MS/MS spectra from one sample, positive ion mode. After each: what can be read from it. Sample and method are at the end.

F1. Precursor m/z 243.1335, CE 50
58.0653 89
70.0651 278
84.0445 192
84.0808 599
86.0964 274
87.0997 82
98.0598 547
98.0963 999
Ion formula C11H19N2O4+; adduct and structure open. RT = 15.9 min.
Peak formulas, by exact mass: 98.0963: C6H12N+; 98.0598: C5H8NO+; 86.0964: C5H12N+; 84.0808: C5H10N+; 84.0445: C4H6NO+; 70.0651: C4H8N+; 58.0653: C3H8N+

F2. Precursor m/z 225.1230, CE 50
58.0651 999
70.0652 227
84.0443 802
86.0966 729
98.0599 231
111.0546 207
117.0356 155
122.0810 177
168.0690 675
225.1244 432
Ion formula C11H17N2O3+; adduct and structure open. RT = 15.9 min.
Peak formulas, by exact mass: 225.1244: C11H17N2O3+ (precursor); 122.0810: C4H12NO3+; 111.0546: C5H7N2O+; 98.0599: C5H8NO+; 86.0966: C5H12N+; 84.0443: C4H6NO+; 70.0652: C4H8N+; 58.0651: C3H8N+

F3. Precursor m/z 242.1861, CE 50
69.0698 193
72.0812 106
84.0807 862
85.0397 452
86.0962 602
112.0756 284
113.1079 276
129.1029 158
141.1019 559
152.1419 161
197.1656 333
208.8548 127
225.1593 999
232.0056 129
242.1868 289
Ion C12H24N3O2+, likely [M+H]+ of C12H23N3O2; structure open. RT = 15.9 min.
Peak formulas, by exact mass: 242.1868: C12H24N3O2+ (precursor); 225.1593: C12H21N2O2+ (NH3 lost); 197.1656: C11H21N2O+ (CH3NO lost); 141.1019: C7H13N2O+; 129.1029: C6H13N2O+; 113.1079: C6H13N2+; 112.0756: C6H10NO+; 86.0962: C5H12N+; 85.0397: C3H5N2O+; 84.0807: C5H10N+; 72.0812: C4H10N+; 69.0698: C5H9+
Chance of each structure for C12H23N3O2 [M+H]+: 3-(4-aminobutyl)-6-(2-methylpropyl)piperazine-2,5-dione, CC(C)CC1NC(=O)C(CCCCN)NC1=O (34%); 3-(4-aminobutyl)-6-[(2S)-butan-2-yl]piperazine-2,5-dione, CCC(C)C1NC(=O)C(CCCCN)NC1=O (in silico) (12%); not listed (54%)

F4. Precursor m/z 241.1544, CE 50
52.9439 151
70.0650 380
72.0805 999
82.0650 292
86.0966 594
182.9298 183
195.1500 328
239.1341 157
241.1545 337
Ion formula C12H21N2O3+; adduct and structure open. RT = 15.9 min.
Peak formulas, by exact mass: 241.1545: C12H21N2O3+ (precursor); 86.0966: C5H12N+; 82.0650: C5H8N+; 72.0805: C4H10N+; 70.0650: C4H8N+

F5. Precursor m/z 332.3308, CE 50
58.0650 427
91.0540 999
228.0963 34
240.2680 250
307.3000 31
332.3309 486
Ion formula C23H42N+; adduct and structure open. RT = 15.9 min.
Peak formulas, by exact mass: 332.3309: C23H42N+ (precursor); 240.2680: C16H34N+ (C7H8 lost); 91.0540: C7H7+; 58.0650: C3H8N+

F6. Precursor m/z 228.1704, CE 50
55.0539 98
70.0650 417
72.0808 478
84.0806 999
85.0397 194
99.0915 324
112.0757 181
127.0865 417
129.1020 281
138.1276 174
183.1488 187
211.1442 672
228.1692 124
Ion formula C11H22N3O2+; adduct and structure open. RT = 15.9 min.
Peak formulas, by exact mass: 228.1692: C11H22N3O2+ (precursor); 211.1442: C11H19N2O2+ (NH3 lost); 183.1488: C10H19N2O+ (CH3NO lost); 138.1276: C9H16N+ (C2H6N2O2 lost); 129.1020: C6H13N2O+ (C5H9NO lost); 127.0865: C6H11N2O+; 112.0757: C6H10NO+; 99.0915: C5H11N2+; 85.0397: C3H5N2O+; 84.0806: C5H10N+; 72.0808: C4H10N+; 70.0650: C4H8N+; 55.0539: C4H7+

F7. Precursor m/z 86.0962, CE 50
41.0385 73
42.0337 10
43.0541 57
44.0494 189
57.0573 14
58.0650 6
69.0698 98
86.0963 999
Ion formula C5H12N+; adduct and structure open. Possibly formed in the source. RT = 15.9 min.
Peak formulas, by exact mass: 86.0963: C5H12N+ (precursor); 69.0698: C5H9+ (NH3 lost); 44.0494: C2H6N+ (C3H6 lost); 43.0541: C3H7+ (C2H5N lost); 42.0337: C2H4N+ (C3H8 lost); 41.0385: C3H5+ (C2H7N lost)

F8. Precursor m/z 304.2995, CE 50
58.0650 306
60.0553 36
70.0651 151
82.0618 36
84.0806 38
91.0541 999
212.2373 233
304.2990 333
Ion formula C21H38N+; adduct and structure open. RT = 15.9 min.
Peak formulas, by exact mass: 304.2990: C21H38N+ (precursor); 212.2373: C14H30N+ (C7H8 lost); 91.0541: C7H7+; 70.0651: C4H8N+; 58.0650: C3H8N+

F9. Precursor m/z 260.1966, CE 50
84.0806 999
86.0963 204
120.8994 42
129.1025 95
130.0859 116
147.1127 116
H-Lys-Leu-OH, C12H25N3O3, [M+H]+, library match (level 2). SMILES CC(C)CC(NC(=O)C(N)CCCCN)C(=O)O Alternative with the same formula: Lysyl-Isoleucine (CCC(C)C(NC(=O)C(N)CCCCN)C(=O)O). RT = 15.9 min.
Peak formulas, by exact mass: 147.1127: C6H15N2O2+; 130.0859: C6H12NO2+; 129.1025: C6H13N2O+; 86.0963: C5H12N+; 84.0806: C5H10N+

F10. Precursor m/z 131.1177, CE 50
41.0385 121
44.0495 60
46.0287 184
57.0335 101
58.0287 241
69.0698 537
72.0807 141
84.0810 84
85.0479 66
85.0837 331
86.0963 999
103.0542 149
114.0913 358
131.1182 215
Ion C6H15N2O+, likely [M+H]+ of C6H14N2O; structure open. Class: Carboxylic acids and derivatives. RT = 15.9 min.
Peak formulas, by exact mass: 131.1182: C6H15N2O+ (precursor); 114.0913: C6H12NO+ (NH3 lost); 86.0963: C5H12N+ (CH3NO lost); 84.0810: C5H10N+ (CH5NO lost); 72.0807: C4H10N+ (C2H5NO lost); 69.0698: C5H9+ (CH6N2O lost); 58.0287: C2H4NO+ (C4H11N lost); 57.0335: C3H5O+ (C3H10N2 lost); 46.0287: CH4NO+ (C5H11N lost); 44.0495: C2H6N+ (C4H9NO lost); 41.0385: C3H5+ (C3H10N2O lost)
Chance of each structure for C6H14N2O [M+H]+: N-(5-aminopentyl)formamide, NCCCCCNC=O (45%); not listed (55%)

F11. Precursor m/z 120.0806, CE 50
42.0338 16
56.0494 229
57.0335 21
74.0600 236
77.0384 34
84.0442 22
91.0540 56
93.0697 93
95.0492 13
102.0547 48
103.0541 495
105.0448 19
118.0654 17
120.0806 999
Ion formula C8H10N+; adduct and structure open. Possibly formed in the source. RT = 15.9 min.
Peak formulas, by exact mass: 120.0806: C8H10N+ (precursor); 103.0541: C8H7+ (NH3 lost); 93.0697: C7H9+ (HCN lost); 91.0540: C7H7+ (CH3N lost); 77.0384: C6H5+ (C2H5N lost); 56.0494: C3H6N+ (C5H4 lost)

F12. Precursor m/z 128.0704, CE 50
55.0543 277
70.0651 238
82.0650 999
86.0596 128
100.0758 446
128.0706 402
Ion C6H10NO2+, likely [M+H]+ of C6H9NO2; structure open. Class: Carboxylic acids and derivatives. RT = 15.9 min.
Peak formulas, by exact mass: 128.0706: C6H10NO2+ (precursor); 100.0758: C5H10NO+ (CO lost); 86.0596: C4H8NO+ (C2H2O lost); 82.0650: C5H8N+ (CH2O2 lost); 70.0651: C4H8N+ (C2H2O2 lost); 55.0543: C4H7+ (C2H3NO2 lost)

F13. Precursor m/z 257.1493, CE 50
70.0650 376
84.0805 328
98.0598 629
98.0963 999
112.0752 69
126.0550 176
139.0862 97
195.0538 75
Ion C12H21N2O4+, likely [M+H]+ of C12H20N2O4; structure open. RT = 15.9 min.
Peak formulas, by exact mass: 139.0862: C7H11N2O+; 126.0550: C6H8NO2+; 112.0752: C6H10NO+; 98.0963: C6H12N+; 98.0598: C5H8NO+; 84.0805: C5H10N+; 70.0650: C4H8N+
Chance of each structure for C12H20N2O4 [M+H]+: CCC(C)C(NC(=O)CN1CCCC1=O)C(=O)O (10%); CC(C)CC(NC(=O)C1CCCN1C=O)C(=O)O (in silico) (6%); CCC(C)C(NC(=O)C1CCCN1C=O)C(=O)O (in silico) (5%); CC(C)CC(NC(=O)CN1CCCC1=O)C(=O)O (3%); not listed (76%)

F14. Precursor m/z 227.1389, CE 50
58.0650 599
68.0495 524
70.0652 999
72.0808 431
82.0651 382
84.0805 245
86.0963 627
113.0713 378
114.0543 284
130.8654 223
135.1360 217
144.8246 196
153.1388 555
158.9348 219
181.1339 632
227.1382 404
Ion C11H19N2O3+, likely [M+H]+ of C11H18N2O3; structure open. RT = 15.9 min.
Peak formulas, by exact mass: 227.1382: C11H19N2O3+ (precursor); 181.1339: C10H17N2O+ (CH2O2 lost); 153.1388: C9H17N2+ (C2H2O3 lost); 114.0543: C5H8NO2+; 113.0713: C5H9N2O+; 86.0963: C5H12N+; 84.0805: C5H10N+; 82.0651: C5H8N+; 72.0808: C4H10N+; 70.0652: C4H8N+; 68.0495: C4H6N+; 58.0650: C3H8N+
Chance of each structure for C11H18N2O3 [M+H]+: cyclo(L-Leu-L-4-Hyp), CC(C)CC1NC(=O)C2CC(O)CN2C1=O (12%); CC(C)CC1NC(=O)C2C(O)CCN2C1=O (10%); CCC(C)C1NC(=O)C2C(O)CCN2C1=O (7%); CCC(C)C1NC(=O)C2CCC(O)N2C1=O (4%); Staphyloamide A, CCC(C)C1NC(=O)C2(O)CCCN2C1=O (4%); not listed (63%)

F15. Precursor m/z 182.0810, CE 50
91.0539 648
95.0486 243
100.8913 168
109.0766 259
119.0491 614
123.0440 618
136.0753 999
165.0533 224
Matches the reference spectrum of Tyrosine. Formula C9H11NO3, ion [M+H]+, structure c1cc(O)ccc1CC(N)C(=O)O. RT = 15.9 min.
Peak formulas, by exact mass: 136.0753: C8H10NO+ (CH2O2 lost); 123.0440: C7H7O2+ (C2H5NO lost); 119.0491: C8H7O+ (CH5NO2 lost); 95.0486: C6H7O+ (C3H5NO2 lost); 91.0539: C7H7+ (C2H5NO3 lost)

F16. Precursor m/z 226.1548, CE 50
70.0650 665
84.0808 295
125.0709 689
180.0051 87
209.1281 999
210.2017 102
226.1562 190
Ion C11H20N3O2+, likely [M+H]+ of C11H19N3O2; structure open. Class: Carboxylic acids and derivatives. RT = 15.9 min.
Peak formulas, by exact mass: 226.1562: C11H20N3O2+ (precursor); 209.1281: C11H17N2O2+ (NH3 lost); 125.0709: C6H9N2O+; 84.0808: C5H10N+; 70.0650: C4H8N+
Chance of each structure for C11H19N3O2 [M+H]+: NCCCCC1NC(=O)C2CCCN2C1=O (30%); not listed (70%)

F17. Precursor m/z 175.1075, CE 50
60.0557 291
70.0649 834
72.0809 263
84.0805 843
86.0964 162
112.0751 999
Ion formula C7H15N2O3+; adduct and structure open. RT = 15.9 min.
Peak formulas, by exact mass: 112.0751: C6H10NO+ (CH5NO2 lost); 86.0964: C5H12N+ (C2H3NO3 lost); 84.0805: C5H10N+ (C2H5NO3 lost); 72.0809: C4H10N+; 70.0649: C4H8N+
Chance of each structure for C7H14N2O3 [M+H]+: N-epsilon-Formyl-L-lysine, NC(CCCCNC=O)C(=O)O (20%); not listed (80%)

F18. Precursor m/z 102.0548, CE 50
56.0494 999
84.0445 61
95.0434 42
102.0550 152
Ion formula C4H8NO2+; adduct and structure open. Possibly formed in the source. RT = 15.9 min.
Peak formulas, by exact mass: 102.0550: C4H8NO2+ (precursor); 84.0445: C4H6NO+ (H2O lost); 56.0494: C3H6N+ (CH2O2 lost)

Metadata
Source: Escherichia coli
Instrument: Thermo Orbitrap Exploris 240
Strain: clinical isolate
Material: culture supernatant
Treatment: untreated growth control
Time: 2 h
Run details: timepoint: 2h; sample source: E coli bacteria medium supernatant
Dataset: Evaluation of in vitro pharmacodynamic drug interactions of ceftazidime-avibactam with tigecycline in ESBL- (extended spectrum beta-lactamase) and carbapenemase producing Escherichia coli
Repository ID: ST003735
